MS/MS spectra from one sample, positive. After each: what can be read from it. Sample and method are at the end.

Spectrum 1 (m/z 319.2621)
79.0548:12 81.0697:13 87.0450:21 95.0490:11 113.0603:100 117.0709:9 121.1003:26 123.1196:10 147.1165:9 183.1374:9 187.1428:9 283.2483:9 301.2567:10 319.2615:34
Ion formula C21H35O2+; adduct and structure open. Estimated probability 0.94. Retention time: 426 s.
Peaks: m/z 79.0548 C6H7+ | m/z 81.0697 C6H9+ | m/z 95.0490 C6H7O+ | m/z 113.0603 C6H9O2+ | m/z 121.1003 C9H13+ | m/z 147.1165 C11H15+ | m/z 183.1374 C11H19O2+ | m/z 319.2615 C21H35O2+ precursor
Structure candidates for C21H34O2 [M+H]+, most likely first: 32% 3alpha-hydroxy-5alpha-pregnan-20-one, CC(=O)C1CCC2C3CCC4CC(O)CCC4(C)C3CCC12C | 3% pregnenediol, CC(O)C1CCC2C3CC=C4CC(O)CCC4(C)C3CCC12C | 3% Stereonsteroid A, C=CC1CCC2C3CCC4CC(O)CCC4(CO)C3CCC12C | 62% something else

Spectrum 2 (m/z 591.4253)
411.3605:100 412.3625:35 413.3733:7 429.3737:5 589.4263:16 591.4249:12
Ion C35H59O7+, likely [M+H]+ of C35H58O7; structure open. Estimated probability 0.92. Retention time: 430 s.
Peaks: m/z 411.3605 C29H47O+ | m/z 429.3737 C29H49O2+ | m/z 591.4249 C35H59O7+ precursor
Structure candidates for C35H58O7 [M+H]+, most likely first: 47% CCC(CCC(C)C1CCC2C3C(=O)C=C4CC(OC5OC(CO)C(O)C(O)C5O)CCC4(C)C3CCC12C)C(C)C | 53% something else

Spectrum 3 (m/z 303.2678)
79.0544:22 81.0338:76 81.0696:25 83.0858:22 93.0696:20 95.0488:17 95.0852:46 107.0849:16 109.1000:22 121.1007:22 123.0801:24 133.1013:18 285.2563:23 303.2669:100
Ion formula C21H35O+; adduct and structure open. Estimated probability 1.00. Retention time: 434 s.
Peaks: m/z 79.0544 C6H7+ | m/z 81.0338 C5H5O+ | m/z 81.0696 C6H9+ | m/z 83.0858 C6H11+ | m/z 93.0696 C7H9+ | m/z 95.0488 C6H7O+ | m/z 95.0852 C7H11+ | m/z 107.0849 C8H11+ | m/z 121.1007 C9H13+ | m/z 123.0801 C8H11O+ | m/z 133.1013 C10H13+ | m/z 285.2563 C21H33+ (H2O lost) | m/z 303.2669 C21H35O+ precursor

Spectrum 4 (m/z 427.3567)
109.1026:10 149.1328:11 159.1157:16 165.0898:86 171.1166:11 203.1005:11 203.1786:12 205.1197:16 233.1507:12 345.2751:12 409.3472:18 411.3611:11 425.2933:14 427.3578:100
Ion formula C29H47O2+; adduct and structure open. Estimated probability 0.93. Retention time: 443 s.
Peaks: m/z 149.1328 C11H17+ | m/z 159.1157 C12H15+ | m/z 165.0898 C10H13O2+ | m/z 171.1166 C13H15+ | m/z 203.1786 C15H23+ | m/z 409.3472 C29H45O+ (H2O lost) | m/z 427.3578 C29H47O2+ precursor

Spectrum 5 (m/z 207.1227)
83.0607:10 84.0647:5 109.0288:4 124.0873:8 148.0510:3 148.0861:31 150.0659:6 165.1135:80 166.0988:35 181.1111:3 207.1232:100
Ion formula C10H15N4O+; adduct and structure open. Estimated probability 0.92. Retention time: 484 s.
Peaks: m/z 83.0607 C4H7N2+ | m/z 124.0873 C6H10N3+ (C4H5NO lost) | m/z 148.0510 C7H6N3O+ (C3H9N lost) | m/z 148.0861 C8H10N3+ (C2H5NO lost) | m/z 150.0659 C7H8N3O+ (C3H7N lost) | m/z 165.1135 C8H13N4+ (C2H2O lost) | m/z 207.1232 C10H15N4O+ precursor

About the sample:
Source: Homo sapiens
Acquired on: maXis
This injection: material: feces
Title: Danone fermentation study
